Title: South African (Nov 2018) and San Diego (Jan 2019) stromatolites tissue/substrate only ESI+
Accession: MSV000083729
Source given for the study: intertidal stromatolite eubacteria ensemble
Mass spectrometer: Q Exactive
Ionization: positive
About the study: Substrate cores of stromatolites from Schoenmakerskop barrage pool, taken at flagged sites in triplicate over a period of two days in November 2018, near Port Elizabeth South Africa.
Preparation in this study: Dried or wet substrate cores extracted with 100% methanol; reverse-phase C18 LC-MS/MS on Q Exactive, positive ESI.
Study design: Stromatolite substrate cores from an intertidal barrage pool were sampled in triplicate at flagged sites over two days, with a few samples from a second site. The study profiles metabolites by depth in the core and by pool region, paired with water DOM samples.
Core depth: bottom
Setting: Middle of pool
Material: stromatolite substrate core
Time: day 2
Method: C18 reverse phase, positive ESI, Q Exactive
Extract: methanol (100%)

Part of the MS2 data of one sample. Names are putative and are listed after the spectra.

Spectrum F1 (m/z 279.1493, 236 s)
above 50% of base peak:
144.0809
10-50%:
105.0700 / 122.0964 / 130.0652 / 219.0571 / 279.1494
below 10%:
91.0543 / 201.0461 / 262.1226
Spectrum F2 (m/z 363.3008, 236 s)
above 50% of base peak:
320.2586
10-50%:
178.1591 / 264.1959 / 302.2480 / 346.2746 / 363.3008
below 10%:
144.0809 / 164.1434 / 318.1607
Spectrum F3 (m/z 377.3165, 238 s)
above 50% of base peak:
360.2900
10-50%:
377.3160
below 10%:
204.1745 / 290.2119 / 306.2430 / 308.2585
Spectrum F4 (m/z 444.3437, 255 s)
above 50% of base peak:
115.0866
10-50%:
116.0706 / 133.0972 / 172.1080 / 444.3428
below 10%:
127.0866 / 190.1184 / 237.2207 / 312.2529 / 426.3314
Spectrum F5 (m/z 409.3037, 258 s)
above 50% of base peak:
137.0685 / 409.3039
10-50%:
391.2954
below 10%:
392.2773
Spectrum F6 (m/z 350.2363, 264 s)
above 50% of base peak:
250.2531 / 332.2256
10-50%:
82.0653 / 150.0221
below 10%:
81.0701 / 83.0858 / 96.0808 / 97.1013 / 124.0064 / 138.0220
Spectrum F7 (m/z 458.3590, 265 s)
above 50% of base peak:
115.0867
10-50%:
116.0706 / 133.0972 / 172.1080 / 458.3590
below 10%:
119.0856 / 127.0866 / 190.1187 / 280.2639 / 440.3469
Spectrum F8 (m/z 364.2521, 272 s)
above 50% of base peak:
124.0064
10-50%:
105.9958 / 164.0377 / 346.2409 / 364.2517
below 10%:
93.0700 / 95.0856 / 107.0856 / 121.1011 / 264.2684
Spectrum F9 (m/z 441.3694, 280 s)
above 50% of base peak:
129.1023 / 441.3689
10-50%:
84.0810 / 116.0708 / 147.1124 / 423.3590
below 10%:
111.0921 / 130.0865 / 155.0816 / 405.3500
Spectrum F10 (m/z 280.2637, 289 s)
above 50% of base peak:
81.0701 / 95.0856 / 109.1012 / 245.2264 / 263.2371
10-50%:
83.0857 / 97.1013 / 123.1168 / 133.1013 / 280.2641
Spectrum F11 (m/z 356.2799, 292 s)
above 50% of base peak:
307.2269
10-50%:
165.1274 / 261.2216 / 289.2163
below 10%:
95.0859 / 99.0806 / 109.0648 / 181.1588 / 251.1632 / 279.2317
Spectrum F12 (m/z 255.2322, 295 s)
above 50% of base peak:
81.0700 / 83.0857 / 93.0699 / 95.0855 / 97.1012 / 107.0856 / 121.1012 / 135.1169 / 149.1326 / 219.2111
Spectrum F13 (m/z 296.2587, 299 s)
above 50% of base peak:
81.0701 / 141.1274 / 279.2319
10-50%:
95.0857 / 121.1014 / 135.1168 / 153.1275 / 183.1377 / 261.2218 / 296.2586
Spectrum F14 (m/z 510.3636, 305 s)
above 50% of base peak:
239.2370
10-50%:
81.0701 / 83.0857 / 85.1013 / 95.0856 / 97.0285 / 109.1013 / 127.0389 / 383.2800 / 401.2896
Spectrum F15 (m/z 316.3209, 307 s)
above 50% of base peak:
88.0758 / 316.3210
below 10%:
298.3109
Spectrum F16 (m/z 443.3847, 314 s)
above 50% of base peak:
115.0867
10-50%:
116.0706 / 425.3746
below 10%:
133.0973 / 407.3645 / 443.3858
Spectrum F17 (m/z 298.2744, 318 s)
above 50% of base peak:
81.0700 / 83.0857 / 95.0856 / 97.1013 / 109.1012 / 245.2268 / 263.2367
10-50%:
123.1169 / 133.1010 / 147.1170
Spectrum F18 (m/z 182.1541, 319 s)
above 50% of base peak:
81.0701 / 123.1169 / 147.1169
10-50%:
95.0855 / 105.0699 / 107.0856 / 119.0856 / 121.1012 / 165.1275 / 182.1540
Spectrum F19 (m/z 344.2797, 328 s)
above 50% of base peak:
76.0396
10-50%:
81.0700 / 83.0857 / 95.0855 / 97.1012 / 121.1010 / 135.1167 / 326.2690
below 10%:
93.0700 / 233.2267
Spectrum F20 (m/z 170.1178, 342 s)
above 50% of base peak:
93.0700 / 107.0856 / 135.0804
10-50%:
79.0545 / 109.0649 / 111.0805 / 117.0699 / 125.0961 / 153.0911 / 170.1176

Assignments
F1 (279.1493): Best formula C18H18N2O as [M+H]+; not identified further.
Peaks: 105.0700 C8H9+; 122.0964 C8H12N+; 130.0652 C9H8N+; 144.0809 C10H10N+; 279.1494 precursor
F2 (363.3008): Best ion formula, uncertain: C22H39N2O2+. (p = 0.81).
Peaks: 144.0809 C10H10N+; 178.1591 C12H20N+; 264.1959 C16H26NO2+ (loss of C6H13N); 302.2480 C20H32NO+ (loss of C2H7NO); 320.2586 C20H34NO2+ (loss of C2H5N); 346.2746 C22H36NO2+ (loss of NH3); 363.3008 precursor
F3 (377.3165): Composition C23H41N2O2+; not identified further. (p = 1.00).
Peaks: 290.2119 C18H28NO2+ (loss of C5H13N); 306.2430 C19H32NO2+ (loss of C4H9N); 308.2585 C19H34NO2+ (loss of C4H7N); 360.2900 C23H38NO2+ (loss of NH3); 377.3160 precursor
F4 (444.3437): Ion C23H46N3O5+, likely [M+H]+ of C23H45N3O5; structure open.
Peaks: 115.0866 C5H11N2O+; 116.0706 C5H10NO2+; 127.0866 C6H11N2O+; 133.0972 C5H13N2O2+; 172.1080 C7H14N3O2+; 426.3314 C23H44N3O4+ (loss of H2O); 444.3428 precursor
Chance of each structure for C23H45N3O5 [M+H]+: CCCCCCCCCCCCCC(O)CC(=O)NCC(=O)NC(CCCN)C(=O)O (in silico), p=0.21; not listed, p=0.79
F5 (409.3037): Ion C21H42N2NaO4+, likely [M+Na]+ of C21H42N2O4; structure open. (p = 0.99).
Peaks: 137.0685 C5H10N2NaO+; 392.2773 C21H39NNaO4+ (loss of NH3); 409.3039 precursor
F6 (350.2363): Ion C17H36NO4S+, likely [M+H]+ of C17H35NO4S; structure open. (p = 0.89).
Peaks: 82.0653 C5H8N+; 96.0808 C6H10N+; 124.0064 C2H6NO3S+; 138.0220 C3H8NO3S+; 150.0221 C4H8NO3S+; 250.2531 C17H32N+ (loss of H4O4S); 332.2256 C17H34NO3S+ (loss of H2O)
F7 (458.3590): Ion C24H48N3O5+, likely [M+H]+ of C24H47N3O5; structure open. (p = 1.00).
Peaks: 115.0867 C5H11N2O+; 116.0706 C5H10NO2+; 119.0856 C9H11+; 127.0866 C6H11N2O+; 133.0972 C5H13N2O2+; 172.1080 C7H14N3O2+; 190.1187 C7H16N3O3+; 280.2639 C18H34NO+; 458.3590 precursor
Chance of each structure for C24H47N3O5 [M+H]+: CCCCCCCCCCCCCCC(O)CC(=O)NCC(=O)NC(CCCN)C(=O)O (in silico), p=0.22; not listed, p=0.78
F8 (364.2521): Ion C18H38NO4S+; neutral C18H37NO4S, RDBE 1; structure open.
Peaks: 93.0700 C7H9+; 95.0856 C7H11+; 105.9958 C2H4NO2S+; 107.0856 C8H11+; 121.1011 C9H13+; 124.0064 C2H6NO3S+; 164.0377 C5H10NO3S+; 264.2684 C18H34N+ (loss of H4O4S); 346.2409 C18H36NO3S+ (loss of H2O); 364.2517 precursor
F9 (441.3694): Level 3: related to the [M+H]+ ion of a known compound, CCCCCCCCCCCCCCC(=O)NC(CCCCN)C(=O)O, with +C4H6O (+70.0419 Da). 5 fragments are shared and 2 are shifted. Ion C25H49N2O4+, neutral C25H48N2O4. The scaffold is a hypothesis.
Peaks: 84.0810 C5H10N+; 129.1023 C6H13N2O+; 130.0865 C6H12NO2+; 147.1124 C6H15N2O2+; 423.3590 C25H47N2O3+ (loss of H2O); 441.3689 precursor
F10 (280.2637): Composition C18H34NO+; not identified further. May be an in-source fragment.
Peaks: 81.0701 C6H9+; 83.0857 C6H11+; 95.0856 C7H11+; 97.1013 C7H13+; 109.1012 C8H13+; 123.1168 C9H15+; 133.1013 C10H13+; 245.2264 C18H29+ (loss of H2O + NH3); 263.2371 C18H31O+ (loss of NH3); 280.2641 precursor
F11 (356.2799): Composition C20H38NO4+; not identified further. (p = 1.00).
Peaks: 95.0859 C7H11+; 99.0806 C6H11O+; 109.0648 C7H9O+; 165.1274 C11H17O+; 181.1588 C12H21O+; 261.2216 C18H29O+ (loss of C2H9NO3); 279.2317 C18H31O2+ (loss of C2H7NO2); 289.2163 C19H29O2+ (loss of CH9NO2); 307.2269 C19H31O3+ (loss of CH7NO)
F12 (255.2322): Composition C16H31O2+; not identified further. Likely class: Fatty Acyls.
Peaks: 81.0700 C6H9+; 83.0857 C6H11+; 93.0699 C7H9+; 95.0855 C7H11+; 97.1012 C7H13+; 107.0856 C8H11+; 121.1012 C9H13+; 135.1169 C10H15+; 219.2111 C16H27+ (loss of 2 H2O)
F13 (296.2587): Composition C18H34NO2+; not identified further.
Peaks: 81.0701 C6H9+; 95.0857 C7H11+; 121.1014 C9H13+; 135.1168 C10H15+; 141.1274 C9H17O+; 153.1275 C10H17O+; 183.1377 C11H19O2+; 261.2218 C18H29O+ (loss of H2O + NH3); 279.2319 C18H31O2+ (loss of NH3); 296.2586 precursor
F14 (510.3636): Ion C25H52NO9+, likely [M+NH4]+ of C25H48O9; structure open. (p = 0.93).
Peaks: 81.0701 C6H9+; 83.0857 C6H11+; 85.1013 C6H13+; 95.0856 C7H11+; 97.0285 C5H5O2+; 109.1013 C8H13+; 127.0389 C6H7O3+; 239.2370 C16H31O+; 383.2800 C22H39O5+; 401.2896 C22H41O6+
Chance of each structure for C25H48O9 [M+NH4]+: CCCCCCCCCCCCCCCC(=O)OCC1OC(OCC(O)CO)C(O)C(O)C1O, p=0.14; CCCCCCCCCCCCCCCC(=O)OCC1OC(OC(CO)CO)C(O)C(O)C1O (in silico), p=0.03; not listed, p=0.83
F15 (316.3209): Ion C19H42NO2+, likely [M+H]+ of C19H41NO2; structure open. (p = 0.91).
Peaks: 88.0758 C4H10NO+; 316.3210 precursor
Chance of each structure: 2-[2-hydroxyethyl(pentadecyl)amino]ethanol, CCCCCCCCCCCCCCCN(CCO)CCO as [M+H]+, p=0.39; FA 19:0, CCCCCCCCCCCCCCCCCCC(=O)O as [M+NH4]+, p=0.15; Methyl stearate, CCCCCCCCCCCCCCCCCC(=O)OC as [M+NH4]+, p=0.03; not listed, p=0.43
F16 (443.3847): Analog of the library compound (CCCCCCCCCCCCCCCCCC(=O)NC(CCCN)C(=O)O); mass difference +44.0262, +C2H4O. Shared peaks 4, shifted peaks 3. Likely C25H50N2O4, observed as [M+H]+. Treat the relationship as a lead only.
Peaks: 115.0867 C5H11N2O+; 116.0706 C5H10NO2+; 133.0973 C5H13N2O2+; 407.3645 C25H47N2O2+ (loss of 2 H2O); 425.3746 C25H49N2O3+ (loss of H2O); 443.3858 precursor
F17 (298.2744): Composition C18H36NO2+; not identified further. (p = 1.00).
Peaks: 81.0700 C6H9+; 83.0857 C6H11+; 95.0856 C7H11+; 97.1013 C7H13+; 109.1012 C8H13+; 123.1169 C9H15+; 133.1010 C10H13+; 147.1170 C11H15+; 245.2268 C18H29+ (loss of 2 H2O + NH3); 263.2367 C18H31O+ (loss of H2O + NH3)
F18 (182.1541): Composition C11H20NO+; not identified further.
Peaks: 81.0701 C6H9+; 95.0855 C7H11+ (loss of C4H9NO); 105.0699 C8H9+ (loss of C3H11NO); 107.0856 C8H11+ (loss of C3H9NO); 119.0856 C9H11+ (loss of C2H9NO); 121.1012 C9H13+ (loss of C2H7NO); 123.1169 C9H15+ (loss of C2H5NO); 147.1169 C11H15+ (loss of H2O + NH3); 165.1275 C11H17O+ (loss of NH3); 182.1540 precursor
F19 (344.2797): Composition C19H38NO4+; not identified further.
Peaks: 76.0396 C2H6NO2+; 81.0700 C6H9+; 83.0857 C6H11+; 93.0700 C7H9+; 95.0855 C7H11+; 97.1012 C7H13+; 121.1010 C9H13+; 135.1167 C10H15+; 233.2267 C17H29+; 326.2690 C19H36NO3+ (loss of H2O)
F20 (170.1178): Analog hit: a known compound | NCC1(CC(=O)O)CC2CCCC21 | [M+H]+ | delta -14.0157 | -CH2. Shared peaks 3, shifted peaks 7. So [M+H]+ of C9H15NO2. The scaffold is a hypothesis.
Peaks: 79.0545 C6H7+ (loss of C3H9NO2); 93.0700 C7H9+ (loss of C2H7NO2); 107.0856 C8H11+ (loss of CH5NO2); 111.0805 C7H11O+ (loss of C2H5NO); 117.0699 C9H9+ (loss of 2 H2O + NH3); 125.0961 C8H13O+ (loss of CH3NO); 135.0804 C9H11O+ (loss of H2O + NH3); 153.0911 C9H13O2+ (loss of NH3); 170.1176 precursor
